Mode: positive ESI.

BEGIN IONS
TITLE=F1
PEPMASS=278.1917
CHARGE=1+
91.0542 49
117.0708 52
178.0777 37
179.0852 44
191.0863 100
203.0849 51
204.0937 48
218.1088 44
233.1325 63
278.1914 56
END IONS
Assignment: The ion is C20H24N+. Class: Dibenzocycloheptenes. Elutes at 185 s.
Annotated peaks: 91.0542: C7H7+ (loss of C13H17N); 117.0708: C9H9+ (loss of C11H15N); 179.0852: C14H11+ (loss of C6H13N); 191.0863: C15H11+ (loss of C5H13N); 233.1325: C18H17+ (loss of C2H7N); 278.1914: precursor

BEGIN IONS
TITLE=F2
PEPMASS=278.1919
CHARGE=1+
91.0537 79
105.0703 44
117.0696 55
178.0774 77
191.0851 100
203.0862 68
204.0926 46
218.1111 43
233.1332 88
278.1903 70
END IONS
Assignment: The ion is C20H24N+. Class: Dibenzocycloheptenes. Elutes at 186 s.
Annotated peaks: 91.0537: C7H7+ (loss of C13H17N); 105.0703: C8H9+ (loss of C12H15N); 117.0696: C9H9+ (loss of C11H15N); 191.0851: C15H11+ (loss of C5H13N); 233.1332: C18H17+ (loss of C2H7N); 278.1903: precursor

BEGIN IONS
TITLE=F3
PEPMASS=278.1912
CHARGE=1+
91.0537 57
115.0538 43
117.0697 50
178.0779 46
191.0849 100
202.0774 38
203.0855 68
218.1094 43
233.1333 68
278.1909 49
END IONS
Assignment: The ion is C20H24N+. Class: Dibenzocycloheptenes. Elutes at 186 s.
Annotated peaks: 91.0537: C7H7+ (loss of C13H17N); 115.0538: C9H7+ (loss of C11H17N); 117.0697: C9H9+ (loss of C11H15N); 191.0849: C15H11+ (loss of C5H13N); 233.1333: C18H17+ (loss of C2H7N); 278.1909: precursor

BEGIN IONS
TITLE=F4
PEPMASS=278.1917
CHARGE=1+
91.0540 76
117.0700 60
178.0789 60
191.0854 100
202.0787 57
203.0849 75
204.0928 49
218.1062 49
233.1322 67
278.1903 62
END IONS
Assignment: The ion is C20H24N+. Elutes at 187 s.
Annotated peaks: 91.0540: C7H7+ (loss of C13H17N); 117.0700: C9H9+ (loss of C11H15N); 191.0854: C15H11+ (loss of C5H13N); 233.1322: C18H17+ (loss of C2H7N); 278.1903: precursor

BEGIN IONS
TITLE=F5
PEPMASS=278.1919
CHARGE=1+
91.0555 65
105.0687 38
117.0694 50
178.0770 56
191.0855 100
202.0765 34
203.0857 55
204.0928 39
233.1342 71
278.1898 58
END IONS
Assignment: The ion is C20H24N+. Elutes at 188 s.
Annotated peaks: 91.0555: C7H7+ (loss of C13H17N); 105.0687: C8H9+ (loss of C12H15N); 117.0694: C9H9+ (loss of C11H15N); 191.0855: C15H11+ (loss of C5H13N); 233.1342: C18H17+ (loss of C2H7N); 278.1898: precursor

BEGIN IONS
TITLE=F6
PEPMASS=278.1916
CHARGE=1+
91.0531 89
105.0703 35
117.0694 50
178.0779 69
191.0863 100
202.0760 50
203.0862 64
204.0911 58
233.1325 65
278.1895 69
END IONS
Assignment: The ion is C20H24N+. Elutes at 188 s.
Annotated peaks: 91.0531: C7H7+ (loss of C13H17N); 105.0703: C8H9+ (loss of C12H15N); 117.0694: C9H9+ (loss of C11H15N); 191.0863: C15H11+ (loss of C5H13N); 233.1325: C18H17+ (loss of C2H7N); 278.1895: precursor

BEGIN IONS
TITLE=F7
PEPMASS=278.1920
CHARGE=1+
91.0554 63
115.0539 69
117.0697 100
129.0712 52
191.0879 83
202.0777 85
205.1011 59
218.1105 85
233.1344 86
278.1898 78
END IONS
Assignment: The ion is C20H24N+. Elutes at 189 s.
Annotated peaks: 91.0554: C7H7+ (loss of C13H17N); 115.0539: C9H7+ (loss of C11H17N); 117.0697: C9H9+ (loss of C11H15N); 129.0712: C10H9+ (loss of C10H15N); 205.1011: C16H13+ (loss of C4H11N); 233.1344: C18H17+ (loss of C2H7N); 278.1898: precursor

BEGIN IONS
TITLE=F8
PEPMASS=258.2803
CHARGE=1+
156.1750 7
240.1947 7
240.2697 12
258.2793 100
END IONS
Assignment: The ion is C16H36NO+. Elutes at 279 s.
Annotated peaks: 156.1750: C10H22N+ (loss of C6H14O); 240.2697: C16H34N+ (loss of H2O); 258.2793: precursor

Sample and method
MS platform: Maxis II HD
Preparation in this study: Commercial lipid standards diluted in solvent, 5 uL injected, positive ion mode on a Maxis II HD qTOF.
Run type: standard
Material: TLC neutral glycosphingolipid mixture standard
Method: positive mode, Maxis II HD qTOF
Data set: Lipid standards and lipid mixtures
Tags: qTOF, Lipids
